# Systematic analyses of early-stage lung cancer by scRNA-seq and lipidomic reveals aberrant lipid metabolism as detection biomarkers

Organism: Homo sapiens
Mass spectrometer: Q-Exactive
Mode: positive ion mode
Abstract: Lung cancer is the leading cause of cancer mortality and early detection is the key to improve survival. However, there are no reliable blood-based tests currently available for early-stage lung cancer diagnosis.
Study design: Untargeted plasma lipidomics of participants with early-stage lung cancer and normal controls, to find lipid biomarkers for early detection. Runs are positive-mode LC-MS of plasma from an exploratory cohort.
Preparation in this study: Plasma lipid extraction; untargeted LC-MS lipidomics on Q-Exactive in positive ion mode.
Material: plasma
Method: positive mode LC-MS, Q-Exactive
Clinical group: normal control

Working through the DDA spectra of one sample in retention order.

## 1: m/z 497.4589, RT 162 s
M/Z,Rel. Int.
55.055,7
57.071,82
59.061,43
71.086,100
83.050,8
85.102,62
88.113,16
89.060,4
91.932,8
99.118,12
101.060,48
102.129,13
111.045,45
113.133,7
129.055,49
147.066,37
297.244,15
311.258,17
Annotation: Composition C31H61O4+; not identified further. Likely class: Fatty Acyls. Confidence 0.99.
Peaks: 55.055: C4H7+ | 57.071: C4H9+ | 71.086: C5H11+ | 83.050: C5H7O+ | 85.102: C6H13+ | 99.118: C7H15+ | 101.060: C5H9O2+ | 111.045: C6H7O2+ | 113.133: C8H17+ | 129.055: C6H9O3+ | 147.066: C6H11O4+ | 297.244: C18H33O3+ | 311.258: C19H35O3+

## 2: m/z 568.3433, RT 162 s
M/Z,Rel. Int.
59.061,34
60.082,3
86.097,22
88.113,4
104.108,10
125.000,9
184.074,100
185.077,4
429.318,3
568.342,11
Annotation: Level 3: LPC 22:6 | C30H50NO7P | [M+H]+.
Peaks: 86.097: C5H12N+ | 88.113: C5H14N+ | 104.108: C5H14NO+ | 125.000: C2H6O4P+ | 568.342: C30H51NO7P+ (precursor)

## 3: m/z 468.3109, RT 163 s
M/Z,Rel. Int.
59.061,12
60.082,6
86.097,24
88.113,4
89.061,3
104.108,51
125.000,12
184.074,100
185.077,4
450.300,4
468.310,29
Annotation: Lipid: LPC 14:0 (C22H46NO7P, [M+H]+).
Peaks: 60.082: C3H10N+ | 86.097: C5H12N+ | 88.113: C5H14N+ | 104.108: C5H14NO+ | 125.000: C2H6O4P+ | 450.300: C22H45NO6P+ (H2O lost) | 468.310: C22H47NO7P+ (precursor)

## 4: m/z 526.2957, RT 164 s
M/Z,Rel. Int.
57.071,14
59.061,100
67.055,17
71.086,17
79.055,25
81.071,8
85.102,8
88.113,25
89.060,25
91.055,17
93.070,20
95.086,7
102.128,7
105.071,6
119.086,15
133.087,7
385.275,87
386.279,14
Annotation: Fragments are those of a lysophosphatidylethanolamine. Mass fits LPE 22:6, C27H44NO7P, as [M+H]+. The chain is known only by its carbons and double bonds.
Peaks: 57.071: C4H9+ | 67.055: C5H7+ | 71.086: C5H11+ | 79.055: C6H7+ | 81.071: C6H9+ | 85.102: C6H13+ | 88.113: C5H14N+ | 91.055: C7H7+ | 93.070: C7H9+ | 95.086: C7H11+ | 102.128: C6H16N+ | 105.071: C8H9+ | 119.086: C9H11+

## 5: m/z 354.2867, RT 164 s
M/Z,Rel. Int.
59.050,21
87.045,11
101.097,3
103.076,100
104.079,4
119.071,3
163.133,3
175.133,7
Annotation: C17H40NO6+; most likely C17H36O6 as [M+NH4]+. No structure assigned. Likely class: Organooxygen compounds. Confidence 0.95.
Possible structures for C17H36O6 [M+NH4]+ (probability): CCCCOCCOCCOCOCCOCCOCCCC (0.42) | not listed (0.58)
Peaks: 59.050: C3H7O+ | 87.045: C4H7O2+ | 103.076: C5H11O2+ | 175.133: C9H19O3+

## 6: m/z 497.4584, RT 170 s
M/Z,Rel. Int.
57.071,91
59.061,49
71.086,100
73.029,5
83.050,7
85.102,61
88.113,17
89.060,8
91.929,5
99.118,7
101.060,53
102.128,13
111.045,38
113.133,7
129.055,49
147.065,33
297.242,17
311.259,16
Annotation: Composition C31H61O4+; not identified further. Likely class: Fatty Acyls. Confidence 0.99.
Peaks: 57.071: C4H9+ | 71.086: C5H11+ | 73.029: C3H5O2+ | 83.050: C5H7O+ | 85.102: C6H13+ | 99.118: C7H15+ | 101.060: C5H9O2+ | 111.045: C6H7O2+ | 113.133: C8H17+ | 129.055: C6H9O3+ | 147.065: C6H11O4+ | 297.242: C18H33O3+ | 311.259: C19H35O3+

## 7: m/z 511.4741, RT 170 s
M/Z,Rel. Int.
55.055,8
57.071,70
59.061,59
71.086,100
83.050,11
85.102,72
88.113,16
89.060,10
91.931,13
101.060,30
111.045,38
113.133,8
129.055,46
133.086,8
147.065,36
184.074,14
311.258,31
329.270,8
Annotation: Composition C32H63O4+; not identified further. Likely class: Fatty Acyls. Confidence 0.99.
Peaks: 55.055: C4H7+ | 57.071: C4H9+ | 71.086: C5H11+ | 83.050: C5H7O+ | 85.102: C6H13+ | 101.060: C5H9O2+ | 111.045: C6H7O2+ | 113.133: C8H17+ | 129.055: C6H9O3+ | 147.065: C6H11O4+ | 311.258: C19H35O3+ | 329.270: C19H37O4+

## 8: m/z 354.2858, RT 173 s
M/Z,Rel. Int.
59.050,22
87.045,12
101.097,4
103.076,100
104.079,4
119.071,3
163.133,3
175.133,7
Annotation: C17H40NO6+; most likely C17H36O6 as [M+NH4]+. No structure assigned. Likely class: Organooxygen compounds. Confidence 0.95.
Possible structures for C17H36O6 [M+NH4]+ (probability): CCCCOCCOCCOCOCCOCCOCCCC (0.42) | not listed (0.58)
Peaks: 59.050: C3H7O+ | 87.045: C4H7O2+ | 103.076: C5H11O2+ | 175.133: C9H19O3+

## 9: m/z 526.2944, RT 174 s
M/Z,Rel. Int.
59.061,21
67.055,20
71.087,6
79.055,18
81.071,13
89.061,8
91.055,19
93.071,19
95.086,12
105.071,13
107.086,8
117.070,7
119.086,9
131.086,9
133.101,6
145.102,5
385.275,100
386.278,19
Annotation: [M+H]+ of LPE 22:6, C27H44NO7P (rule-based lipid annotation).
Peaks: 67.055: C5H7+ | 71.087: C5H11+ | 79.055: C6H7+ | 81.071: C6H9+ | 91.055: C7H7+ | 93.071: C7H9+ | 95.086: C7H11+ | 105.071: C8H9+ | 107.086: C8H11+ | 117.070: C9H9+ | 119.086: C9H11+ | 131.086: C10H11+ | 133.101: C10H13+ | 145.102: C11H13+

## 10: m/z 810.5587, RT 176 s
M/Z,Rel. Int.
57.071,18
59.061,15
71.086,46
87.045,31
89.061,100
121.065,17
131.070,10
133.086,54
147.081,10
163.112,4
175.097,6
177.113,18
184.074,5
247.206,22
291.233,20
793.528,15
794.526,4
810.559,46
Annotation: C41H80NO14+; most likely C41H76O14 as [M+NH4]+. No structure assigned. Likely class: Phenol ethers. Confidence 0.95.
Possible structures for C41H76O14 [M+NH4]+ (probability): CCCCCCCCCc1ccc(OCCOCCOCCOCCOCCOCCOCCOCCOCCOCCOCCOCCOCCO)cc1 (0.46) | CCCCCCC(C)(C)c1ccc(OCCOCCOCCOCCOCCOCCOCCOCCOCCOCCOCCOCCOCCO)cc1 (0.07) | CCC(C)CCC(CC)c1ccc(OCCOCCOCCOCCOCCOCCOCCOCCOCCOCCOCCOCCOCCO)cc1 (0.05) | CCCCCC(C)(CC)c1ccc(OCCOCCOCCOCCOCCOCCOCCOCCOCCOCCOCCOCCOCCO)cc1 (0.04) | not listed (0.38)
Peaks: 57.071: C4H9+ | 71.086: C5H11+ | 87.045: C4H7O2+ | 89.061: C4H9O2+ | 121.065: C8H9O+ | 131.070: C6H11O3+ | 133.086: C6H13O3+ | 147.081: C10H11O+ | 163.112: C11H15O+ | 175.097: C8H15O4+ | 177.113: C8H17O4+ | 247.206: C17H27O+ | 291.233: C19H31O2+ | 793.528: C41H77O14+ (NH3 lost) | 794.526: C40H76NO14+ (CH4 lost) | 810.559: C41H80NO14+ (precursor)

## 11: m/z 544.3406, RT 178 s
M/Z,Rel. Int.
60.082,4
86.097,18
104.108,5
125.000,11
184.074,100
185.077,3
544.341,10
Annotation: Level 3: LPC 20:4 | C28H50NO7P | [M+H]+. Double-bond position and branching are not determined.
Peaks: 86.097: C5H12N+ | 104.108: C5H14NO+ | 125.000: C2H6O4P+ | 544.341: C28H51NO7P+ (precursor)

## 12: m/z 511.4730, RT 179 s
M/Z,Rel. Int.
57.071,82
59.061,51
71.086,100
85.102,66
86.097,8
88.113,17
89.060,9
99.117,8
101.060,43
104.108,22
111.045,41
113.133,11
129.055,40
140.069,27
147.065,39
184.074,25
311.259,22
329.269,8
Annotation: Composition C32H63O4+; not identified further. Likely class: Fatty Acyls. Confidence 0.98.
Peaks: 57.071: C4H9+ | 71.086: C5H11+ | 85.102: C6H13+ | 99.117: C7H15+ | 101.060: C5H9O2+ | 111.045: C6H7O2+ | 113.133: C8H17+ | 129.055: C6H9O3+ | 147.065: C6H11O4+ | 311.259: C19H35O3+ | 329.269: C19H37O4+

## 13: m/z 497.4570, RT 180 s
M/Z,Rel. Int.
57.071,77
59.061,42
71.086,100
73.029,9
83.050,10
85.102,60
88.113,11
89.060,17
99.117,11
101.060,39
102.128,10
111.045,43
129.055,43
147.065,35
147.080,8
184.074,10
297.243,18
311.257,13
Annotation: Composition C31H61O4+; not identified further. Likely class: Fatty Acyls. Confidence 0.99.
Peaks: 57.071: C4H9+ | 71.086: C5H11+ | 73.029: C3H5O2+ | 83.050: C5H7O+ | 85.102: C6H13+ | 99.117: C7H15+ | 101.060: C5H9O2+ | 111.045: C6H7O2+ | 129.055: C6H9O3+ | 147.065: C6H11O4+ | 147.080: C10H11O+ | 297.243: C18H33O3+ | 311.257: C19H35O3+

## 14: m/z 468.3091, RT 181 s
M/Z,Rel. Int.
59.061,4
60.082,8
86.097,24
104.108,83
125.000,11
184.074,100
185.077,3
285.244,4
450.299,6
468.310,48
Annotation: Fragments are those of a lysophosphatidylcholine. Mass fits LPC 14:0, C22H46NO7P, as [M+H]+.
Peaks: 60.082: C3H10N+ | 86.097: C5H12N+ | 104.108: C5H14NO+ | 125.000: C2H6O4P+ | 450.299: C22H45NO6P+ (H2O lost) | 468.310: C22H47NO7P+ (precursor)

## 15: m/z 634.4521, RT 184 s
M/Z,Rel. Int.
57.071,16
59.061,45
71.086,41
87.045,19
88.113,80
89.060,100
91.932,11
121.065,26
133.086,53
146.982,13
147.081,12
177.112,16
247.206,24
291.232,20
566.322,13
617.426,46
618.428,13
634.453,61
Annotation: Composition C33H64NO10+; not identified further. Likely class: Phenol ethers. Confidence 1.00.
Peaks: 57.071: C4H9+ | 71.086: C5H11+ | 87.045: C4H7O2+ | 89.060: C4H9O2+ | 121.065: C8H9O+ | 133.086: C6H13O3+ | 147.081: C10H11O+ | 177.112: C8H17O4+ | 247.206: C17H27O+ | 291.232: C19H31O2+ | 617.426: C33H61O10+ (NH3 lost) | 634.453: C33H64NO10+ (precursor)

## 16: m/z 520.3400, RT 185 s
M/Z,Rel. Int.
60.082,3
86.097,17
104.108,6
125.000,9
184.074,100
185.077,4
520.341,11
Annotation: Level 3: LPC 18:2 | C26H50NO7P | [M+H]+. Double-bond position and branching are not determined.
Peaks: 86.097: C5H12N+ | 104.108: C5H14NO+ | 125.000: C2H6O4P+ | 520.341: C26H51NO7P+ (precursor)

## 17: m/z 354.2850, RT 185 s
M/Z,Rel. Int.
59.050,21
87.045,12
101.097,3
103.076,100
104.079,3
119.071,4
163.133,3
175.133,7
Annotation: C17H40NO6+; most likely C17H36O6 as [M+NH4]+. No structure assigned. Likely class: Organooxygen compounds. Confidence 0.94.
Possible structures for C17H36O6 [M+NH4]+ (probability): CCCCOCCOCCOCOCCOCCOCCCC (0.42) | not listed (0.58)
Peaks: 59.050: C3H7O+ | 87.045: C4H7O2+ | 103.076: C5H11O2+ | 175.133: C9H19O3+

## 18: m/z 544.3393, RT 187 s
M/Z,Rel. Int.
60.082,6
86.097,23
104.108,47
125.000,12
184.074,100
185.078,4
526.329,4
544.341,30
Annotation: lysophosphatidylcholine; LPC 20:4; C28H50NO7P; [M+H]+.
Peaks: 60.082: C3H10N+ | 86.097: C5H12N+ | 104.108: C5H14NO+ | 125.000: C2H6O4P+ | 544.341: C28H51NO7P+ (precursor)

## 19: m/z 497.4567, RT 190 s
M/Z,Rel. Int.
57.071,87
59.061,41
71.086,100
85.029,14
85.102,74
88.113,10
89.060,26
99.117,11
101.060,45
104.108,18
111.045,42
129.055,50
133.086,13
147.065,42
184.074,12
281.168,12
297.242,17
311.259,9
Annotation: Composition C31H61O4+; not identified further. Likely class: Fatty Acyls. Confidence 0.99.
Peaks: 57.071: C4H9+ | 71.086: C5H11+ | 85.029: C4H5O2+ | 85.102: C6H13+ | 99.117: C7H15+ | 101.060: C5H9O2+ | 111.045: C6H7O2+ | 129.055: C6H9O3+ | 147.065: C6H11O4+ | 297.242: C18H33O3+ | 311.259: C19H35O3+

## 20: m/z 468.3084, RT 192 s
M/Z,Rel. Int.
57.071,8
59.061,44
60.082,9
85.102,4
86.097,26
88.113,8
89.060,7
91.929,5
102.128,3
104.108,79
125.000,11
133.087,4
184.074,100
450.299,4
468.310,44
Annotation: [M+H]+ of LPC 14:0, C22H46NO7P (rule-based lipid annotation).
Peaks: 57.071: C4H9+ | 60.082: C3H10N+ | 85.102: C6H13+ | 86.097: C5H12N+ | 88.113: C5H14N+ | 89.060: C4H9O2+ | 104.108: C5H14NO+ | 125.000: C2H6O4P+ | 450.299: C22H45NO6P+ (H2O lost) | 468.310: C22H47NO7P+ (precursor)

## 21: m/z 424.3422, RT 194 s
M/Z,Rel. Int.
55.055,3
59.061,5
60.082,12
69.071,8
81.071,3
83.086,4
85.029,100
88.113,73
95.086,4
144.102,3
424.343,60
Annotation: Composition C25H46NO4+; not identified further. Likely class: Fatty Acyls. Confidence 1.00.
Peaks: 60.082: C3H10N+ | 69.071: C5H9+ | 83.086: C6H11+ | 85.029: C4H5O2+ | 88.113: C5H14N+ | 424.343: C25H46NO4+ (precursor)

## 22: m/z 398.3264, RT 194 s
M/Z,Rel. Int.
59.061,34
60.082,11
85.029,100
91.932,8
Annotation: Level 3: CAR 16:1 | C23H43NO4 | [M+H]+.
Peaks: 60.082: C3H10N+ | 85.029: C4H5O2+

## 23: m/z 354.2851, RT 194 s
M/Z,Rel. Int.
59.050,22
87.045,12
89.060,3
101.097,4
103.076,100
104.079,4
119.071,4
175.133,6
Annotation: C17H40NO6+; most likely C17H36O6 as [M+NH4]+. No structure assigned. Likely class: Organooxygen compounds. Confidence 0.95.
Possible structures for C17H36O6 [M+NH4]+ (probability): CCCCOCCOCCOCOCCOCCOCCCC (0.42) | not listed (0.58)
Peaks: 59.050: C3H7O+ | 87.045: C4H7O2+ | 103.076: C5H11O2+ | 175.133: C9H19O3+

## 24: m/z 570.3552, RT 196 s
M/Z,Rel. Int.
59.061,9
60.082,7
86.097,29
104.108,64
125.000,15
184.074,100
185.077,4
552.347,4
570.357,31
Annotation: lysophosphatidylcholine; LPC 22:5; C30H52NO7P; [M+H]+.
Peaks: 60.082: C3H10N+ | 86.097: C5H12N+ | 104.108: C5H14NO+ | 125.000: C2H6O4P+ | 552.347: C30H51NO6P+ (H2O lost) | 570.357: C30H53NO7P+ (precursor)

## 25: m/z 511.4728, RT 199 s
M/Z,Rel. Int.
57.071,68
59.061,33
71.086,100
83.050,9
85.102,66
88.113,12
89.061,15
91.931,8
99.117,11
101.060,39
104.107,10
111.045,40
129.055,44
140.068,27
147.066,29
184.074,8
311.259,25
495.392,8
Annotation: Composition C32H63O4+; not identified further. Likely class: Fatty Acyls. Confidence 0.99.
Peaks: 57.071: C4H9+ | 71.086: C5H11+ | 83.050: C5H7O+ | 85.102: C6H13+ | 99.117: C7H15+ | 101.060: C5H9O2+ | 111.045: C6H7O2+ | 129.055: C6H9O3+ | 147.066: C6H11O4+ | 311.259: C19H35O3+

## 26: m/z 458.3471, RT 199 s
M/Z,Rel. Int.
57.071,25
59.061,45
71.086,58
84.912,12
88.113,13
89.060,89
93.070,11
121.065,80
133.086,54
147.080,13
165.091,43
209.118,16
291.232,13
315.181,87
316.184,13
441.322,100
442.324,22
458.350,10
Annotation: Composition C25H48NO6+; not identified further. Likely class: Benzene and substituted derivatives. Confidence 1.00.
Peaks: 57.071: C4H9+ | 71.086: C5H11+ | 93.070: C7H9+ | 121.065: C8H9O+ | 147.080: C10H11O+ | 165.091: C10H13O2+ | 209.118: C12H17O3+ | 315.181: C16H27O6+ | 441.322: C25H45O6+ (NH3 lost) | 458.350: C25H48NO6+ (precursor)

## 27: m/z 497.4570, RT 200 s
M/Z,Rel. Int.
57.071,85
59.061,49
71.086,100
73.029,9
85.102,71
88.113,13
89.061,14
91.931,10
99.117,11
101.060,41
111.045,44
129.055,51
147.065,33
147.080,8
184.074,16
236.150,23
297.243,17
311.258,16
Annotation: Composition C31H61O4+; not identified further. Likely class: Fatty Acyls. Confidence 0.99.
Peaks: 57.071: C4H9+ | 71.086: C5H11+ | 73.029: C3H5O2+ | 85.102: C6H13+ | 99.117: C7H15+ | 101.060: C5H9O2+ | 111.045: C6H7O2+ | 129.055: C6H9O3+ | 147.065: C6H11O4+ | 147.080: C10H11O+ | 297.243: C18H33O3+ | 311.258: C19H35O3+

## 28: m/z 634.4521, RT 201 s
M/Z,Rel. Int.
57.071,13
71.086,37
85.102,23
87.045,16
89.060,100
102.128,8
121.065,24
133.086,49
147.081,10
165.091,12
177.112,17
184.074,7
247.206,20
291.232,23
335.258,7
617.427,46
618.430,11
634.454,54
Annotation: Composition C33H64NO10+; not identified further. Confidence 1.00.
Peaks: 57.071: C4H9+ | 71.086: C5H11+ | 85.102: C6H13+ | 87.045: C4H7O2+ | 89.060: C4H9O2+ | 121.065: C8H9O+ | 133.086: C6H13O3+ | 147.081: C10H11O+ | 165.091: C10H13O2+ | 177.112: C8H17O4+ | 247.206: C17H27O+ | 291.232: C19H31O2+ | 335.258: C21H35O3+ | 617.427: C33H61O10+ (NH3 lost) | 634.454: C33H64NO10+ (precursor)

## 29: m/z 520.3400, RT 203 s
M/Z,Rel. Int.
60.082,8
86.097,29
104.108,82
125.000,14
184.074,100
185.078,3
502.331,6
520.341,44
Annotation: [M+H]+ of LPC 18:2, C26H50NO7P (rule-based lipid annotation).
Peaks: 60.082: C3H10N+ | 86.097: C5H12N+ | 104.108: C5H14NO+ | 125.000: C2H6O4P+ | 502.331: C26H49NO6P+ (H2O lost) | 520.341: C26H51NO7P+ (precursor)
